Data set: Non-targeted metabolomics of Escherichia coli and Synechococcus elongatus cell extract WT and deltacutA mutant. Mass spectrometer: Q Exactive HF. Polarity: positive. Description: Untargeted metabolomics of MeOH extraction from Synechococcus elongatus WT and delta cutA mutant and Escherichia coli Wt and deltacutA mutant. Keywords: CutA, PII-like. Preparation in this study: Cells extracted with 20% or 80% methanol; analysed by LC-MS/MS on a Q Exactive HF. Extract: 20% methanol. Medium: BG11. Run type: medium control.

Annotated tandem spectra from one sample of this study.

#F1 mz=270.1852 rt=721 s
**++++, 60-100%** 214.1589 [C15H20N+ (C3H4O lost)]
**+++, 25-60%** 57.0341 [C3H5O+]
**++, 5-25%** 212.1427 / 270.1841 [precursor] / 172.1121 [C12H14N+ (C6H10O lost)]
**+, 0-5%** 224.2191 / 227.8399 / 144.0814 / 81.8916 / 71.9377
ID: Ion C18H24NO+, likely [M+H]+ of C18H23NO; structure open.

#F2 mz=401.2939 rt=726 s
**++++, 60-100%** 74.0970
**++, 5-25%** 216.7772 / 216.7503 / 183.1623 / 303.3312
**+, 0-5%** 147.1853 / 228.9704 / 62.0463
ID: No annotation.

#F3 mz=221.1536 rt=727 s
**++++, 60-100%** 111.0807 [C7H11O+] / 121.0653 [C8H9O+]
**+++, 25-60%** 91.0579 / 193.1585 [C13H21O+ (CO lost)] / 175.1486 [C13H19+ (CH2O2 lost)] / 73.0475 / 153.0909 [C9H13O2+ (C5H8 lost)] / 221.1542 [precursor] / 137.0963 [C9H13O+ (C5H8O lost)] / 109.1016 [C8H13+]
ID: Ion formula C14H21O2+; adduct and structure open.

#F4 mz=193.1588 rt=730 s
**++++, 60-100%** 193.1588 [precursor]
**++, 5-25%** 175.1475 [C13H19+ (H2O lost)] / 109.0647 [C7H9O+ (C6H12 lost)] / 137.0959 [C9H13O+ (C4H8 lost)] / 109.1014 [C8H13+ (C5H8O lost)] / 123.1169 [C9H15+ (C4H6O lost)] / 151.1108 / 69.0703 [C5H9+] / 123.0802 [C8H11O+ (C5H10 lost)] / 119.0854 [C9H11+ (C4H10O lost)]
ID: Ion formula C13H21O+; adduct and structure open. Possibly formed in the source.

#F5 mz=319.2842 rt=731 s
**++++, 60-100%** 89.0602
**+++, 25-60%** 57.0705 [C4H9+] / 71.0862 [C5H11+]
**++, 5-25%** 85.1018 [C6H13+] / 151.0967 [C6H15O4+] / 133.0860 / 303.3447
**+, 0-5%** 303.3069 / 107.0705 [C4H11O3+] / 73.0653 [C4H9O+]
ID: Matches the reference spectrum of Triethylene Glycol Monododecyl Ether. Formula C18H38O4, ion [M+H]+, structure CCCCCCCCCCCCOCCOCCOCCO. Chain isomers are possible.

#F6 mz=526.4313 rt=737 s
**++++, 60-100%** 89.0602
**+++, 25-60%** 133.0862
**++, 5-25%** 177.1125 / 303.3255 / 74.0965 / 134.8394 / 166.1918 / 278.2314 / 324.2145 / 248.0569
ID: Ion C27H60NO8+, likely [M+NH4]+ of C27H56O8; structure open. Class: Organooxygen compounds.
Possible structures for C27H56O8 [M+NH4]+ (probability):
  CCCCCCCCCCCCCOCCOCCOCCOCCOCCOCCOCCO (19%)
  CCCCCCCCCCCC(C)OCCOCCOCCOCCOCCOCCOCCO (in silico) (10%)
  none of these (71%)

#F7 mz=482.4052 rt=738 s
**++++, 60-100%** 89.0602
**+++, 25-60%** 133.0861
**++, 5-25%** 177.1124 / 74.0969 / 303.3369 / 283.1752 [C12H27O7+]
**+, 0-5%** 287.0093 / 83.8683 / 71.0861 [C5H11+] / 305.3162
ID: Ion C25H56NO7+, likely [M+NH4]+ of C25H52O7; structure open. Class: Organooxygen compounds.
Possible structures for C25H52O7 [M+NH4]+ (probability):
  CCCCCCCCCCCCCOCCOCCOCCOCCOCCOCCO (21%)
  CCCCCCCCCCCC(C)OCCOCCOCCOCCOCCOCCO (in silico) (12%)
  CC(C)CCCCCCCCCCOCCOCCOCCOCCOCCOCCO (3%)
  none of these (64%)

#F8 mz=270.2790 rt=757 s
**++++, 60-100%** 270.2788 [precursor]
**+++, 25-60%** 71.0861 [C5H11+] / 158.1538 [C9H20NO+] / 57.0706 [C4H9+]
**++, 5-25%** 218.1599
ID: Ion C17H36NO+, likely [M+H]+ of C17H35NO; structure open.
Possible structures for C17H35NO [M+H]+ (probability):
  N,N-bis(2-ethylhexyl)formamide, CCCCC(CC)CN(C=O)CC(CC)CCCC (28%)
  N,N-dioctylformamide, CCCCCCCCN(C=O)CCCCCCCC (6%)
  N-octylnonanamide, CCCCCCCCNC(=O)CCCCCCCC (4%)
  none of these (62%)

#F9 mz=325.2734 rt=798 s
**++++, 60-100%** 69.0705 [C5H9+] / 83.0860 [C6H11+] / 95.0859 [C7H11+] / 325.2739 [precursor]
**+++, 25-60%** 81.0703 [C6H9+] / 55.0549 [C4H7+] / 57.0342 [C3H5O+] / 97.1017 [C7H13+] / 67.0549 [C5H7+] / 57.0705 [C4H9+]
ID: Ion formula C20H37O3+; adduct and structure open. Class: Glycerolipids.

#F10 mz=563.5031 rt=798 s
**++++, 60-100%** 95.0860 [C7H11+] / 57.0705 [C4H9+] / 71.0861 [C5H11+] / 81.0704 [C6H9+] / 69.0704 [C5H9+] / 83.0860 [C6H11+]
**+++, 25-60%** 67.0548 [C5H7+] / 85.1017 [C6H13+] / 97.1017 [C7H13+] / 109.1015 [C8H13+]
ID: Ion formula C36H67O4+; adduct and structure open. Class: Glycerolipids.

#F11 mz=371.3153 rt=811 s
**++++, 60-100%** 129.0547 [C6H9O3+] / 101.0601 [C5H9O2+] / 111.0443 [C6H7O2+]
**+++, 25-60%** 147.0653 [C6H11O4+] / 71.0861 [C5H11+] / 57.0705 [C4H9+]
**++, 5-25%** 91.0578 / 73.0473 / 83.0497 [C5H7O+] / 55.0550 [C4H7+]
ID: Putatively Di(2-ethylhexyl) adipate (C22H42O4, [M+H]+): CCCCC(CC)COC(=O)CCCCC(=O)OCC(CC)CCCC. Belongs to Lipids and lipid-like molecules > Fatty Acyls.

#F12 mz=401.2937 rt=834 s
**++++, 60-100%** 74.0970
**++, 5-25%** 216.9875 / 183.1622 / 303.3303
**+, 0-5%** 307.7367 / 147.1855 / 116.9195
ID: No annotation.

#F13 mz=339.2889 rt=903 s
**++++, 60-100%** 69.0705 [C5H9+] / 83.0860 [C6H11+] / 339.2892 [precursor]
**+++, 25-60%** 81.0704 [C6H9+] / 95.0859 [C7H11+] / 97.1016 [C7H13+] / 55.0549 [C4H7+] / 57.0705 [C4H9+] / 57.0342 [C3H5O+] / 67.0548 [C5H7+]
ID: Ion formula C21H39O3+; adduct and structure open. Class: Glycerolipids.

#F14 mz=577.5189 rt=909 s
**++++, 60-100%** 95.0860 [C7H11+] / 57.0706 [C4H9+] / 71.0861 [C5H11+] / 81.0704 [C6H9+] / 69.0705 [C5H9+] / 83.0861 [C6H11+]
**+++, 25-60%** 67.0549 [C5H7+] / 109.1015 [C8H13+] / 85.1017 [C6H13+] / 97.1016 [C7H13+]
ID: Ion formula C37H69O4+; adduct and structure open.

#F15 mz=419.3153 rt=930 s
**++++, 60-100%** 71.0861 [C5H11+] / 149.0233 [C8H5O3+]
**+++, 25-60%** 85.1016 [C6H13+] / 57.0704 [C4H9+] / 217.9972
**++, 5-25%** 163.0316 / 358.9301
ID: Level 4: C26H43O4+.

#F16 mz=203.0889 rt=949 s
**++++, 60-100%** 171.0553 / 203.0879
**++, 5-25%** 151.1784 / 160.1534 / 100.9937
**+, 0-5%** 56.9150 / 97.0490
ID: No annotation.

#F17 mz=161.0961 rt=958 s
**++++, 60-100%** 133.0650 [C9H9O+ (C2H4 lost)] / 161.0957 [precursor]
**++, 5-25%** 120.0558 / 119.0856 [C9H11+ (C2H2O lost)] / 105.0698 [C8H9+ (C3H4O lost)] / 68.0500 / 133.1009 [C10H13+ (CO lost)] / 133.0755 / 79.0298 / 133.0345
ID: Ion formula C11H13O+; adduct and structure open.
Possible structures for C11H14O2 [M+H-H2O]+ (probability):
  3-(4-ethylphenyl)propanoic Acid, CCc1ccc(CCC(=O)O)cc1 (12%)
  Ethyl 3-phenylpropionate, CCOC(=O)CCc1ccccc1 (6%)
  none of these (82%)

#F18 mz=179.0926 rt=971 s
**++++, 60-100%** 137.0822 [C6H9N4+ (C2H2O lost)]
**+++, 25-60%** 95.0608 [C5H7N2+ (C3H4N2O lost)]
**++, 5-25%** 179.0920 [precursor] / 68.0501 [C4H6N+] / 120.0560 [C6H6N3+ (C2H5NO lost)]
**+, 0-5%** 110.0716 / 161.0822 / 161.0961 / 59.0501 / 119.0854
ID: Ion formula C8H11N4O+; adduct and structure open.

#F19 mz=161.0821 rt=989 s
**++++, 60-100%** 161.0818 [precursor] / 120.0557 [C6H6N3+ (C2H3N lost)] / 93.0451 [C5H5N2+ (C3H4N2 lost)]
**+++, 25-60%** 133.0647 / 68.0501 [C4H6N+ (C4H3N3 lost)] / 133.0346 / 121.0636 [C6H7N3+•] / 96.0447
**++, 5-25%** 134.0713 [C7H8N3+ (HCN lost)] / 95.0608 [C5H7N2+ (C3H2N2 lost)]
ID: Ion formula C8H9N4+; adduct and structure open.

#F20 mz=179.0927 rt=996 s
**++++, 60-100%** 137.0821 [C6H9N4+ (C2H2O lost)]
**+++, 25-60%** 95.0608 [C5H7N2+ (C3H4N2O lost)]
**++, 5-25%** 68.0501 [C4H6N+] / 179.0923 [precursor] / 120.0556 [C6H6N3+ (C2H5NO lost)] / 161.0819 [C8H9N4+ (H2O lost)] / 59.0497 [C3H7O+]
**+, 0-5%** 161.0964 / 110.0713 / 96.0555
ID: Ion C8H11N4O+, likely [M+H]+ of C8H10N4O; structure open.

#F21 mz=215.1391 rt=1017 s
**++++, 60-100%** 197.1285 [C10H17N2O2+ (H2O lost)]
**+++, 25-60%** 179.1180 [C10H15N2O+ (2 H2O lost)]
**++, 5-25%** 109.1017 [C8H13+] / 95.0860 [C7H11+] / 83.0861
**+, 0-5%** 69.0704 [C5H9+] / 136.1122 [C9H14N+ (CH5NO3 lost)] / 97.1014 / 154.1231 [C9H16NO+ (CH3NO2 lost)] / 74.0969
ID: C10H18N2O3, seen as [M+H]+. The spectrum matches Dethiobiotin, CC1N=C(O)NC1CCCCCC(=O)O (MSI level 2). No standard was run, so an isomer is possible. (Lipids and lipid-like molecules > Fatty Acyls)

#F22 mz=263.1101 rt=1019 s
**++++, 60-100%** 263.1098 [precursor]
**++, 5-25%** 171.0624 [C6H12NaO4+ (C3H8O3 lost)] / 115.0368 [C3H8NaO3+]
**+, 0-5%** 71.0677
ID: Ion formula C9H20NaO7+; adduct and structure open.

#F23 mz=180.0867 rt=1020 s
**++++, 60-100%** 134.0812 [C5H12NO3+ (CH2O2 lost)]
**+++, 25-60%** 74.0606 [C3H8NO+] / 180.0859 [precursor] / 116.0706 [C5H10NO2+ (CH2O2 + H2O lost)] / 162.0758 [C6H12NO4+ (H2O lost)]
**++, 5-25%** 138.0860 / 88.0396 [C3H6NO2+ (C3H8O3 lost)] / 117.0546 [C5H9O3+ (CH5NO2 lost)] / 98.0601 [C5H8NO+ (CH6O4 lost)] / 137.0822
ID: Ion C6H14NO5+, likely [M+H]+ of C6H13NO5; structure open.
Possible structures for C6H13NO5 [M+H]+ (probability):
  2-(2,3,4-trihydroxybutylamino)acetic acid, O=C(O)CNCC(O)C(O)CO (17%)
  CNC(C(=O)O)C(O)C(O)CO (in silico) (4%)
  none of these (79%)

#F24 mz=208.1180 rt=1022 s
**++++, 60-100%** 208.1181 [precursor] / 90.0554 [C3H8NO2+]
**+++, 25-60%** 118.0864 [C5H12NO2+ (C3H6O3 lost)] / 172.0968 [C8H14NO3+ (2 H2O lost)] / 116.0708 [C5H10NO2+ (C3H8O3 lost)] / 60.0451 [C2H6NO+]
**++, 5-25%** 190.1071 [C8H16NO4+ (H2O lost)] / 72.0450 [C3H6NO+] / 83.0496 [C5H7O+] / 178.1069 [C7H16NO4+ (CH2O lost)]
ID: Ion formula C8H18NO5+; adduct and structure open.

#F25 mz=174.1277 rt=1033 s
**++++, 60-100%** 174.1277 [precursor]
**++, 5-25%** 132.0808 [C9H10N+ (C3H6 lost)] / 88.0218 / 159.1040 [C11H13N+•] / 118.0653 [C8H8N+ (C4H8 lost)] / 57.0342 / 145.0886 [C10H11N+•]
**+, 0-5%** 158.0971 [C11H12N+ (CH4 lost)] / 146.0808 / 106.0219
ID: Ion C12H16N+, likely [M+H]+ of C12H15N; structure open.
Possible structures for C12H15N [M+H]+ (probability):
  2,2,4-Trimethyl-1,2-dihydroquinoline, CC1=CC(C)(C)Nc2ccccc21 (48%)
  none of these (52%)

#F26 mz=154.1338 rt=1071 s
**++++, 60-100%** 154.1338 [precursor]
**++, 5-25%** 57.0454 [C2H5N2+ (C6H11N lost)] / 113.1075 [C6H13N2+ (C2H3N lost)] / 98.0716 [C4H8N3+ (C4H8 lost)] / 96.0812 [C6H10N+ (C2H6N2 lost)]
**+, 0-5%** 57.0705 [C4H9+ (C4H7N3 lost)] / 55.0550 [C4H7+ (C4H9N3 lost)] / 72.0812 [C4H10N+ (C4H6N2 lost)] / 70.0656 [C4H8N+ (C4H8N2 lost)] / 137.1073 [C8H13N2+ (NH3 lost)]
ID: Ion formula C8H16N3+; adduct and structure open.

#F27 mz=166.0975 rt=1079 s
**++++, 60-100%** 166.0973 [precursor] / 125.0709 [C6H9N2O+ (C2H3N lost)]
**++, 5-25%** 125.0819 / 107.0857
**+, 0-5%** 116.1292 / 130.9987
ID: Ion formula C8H12N3O+; adduct and structure open.
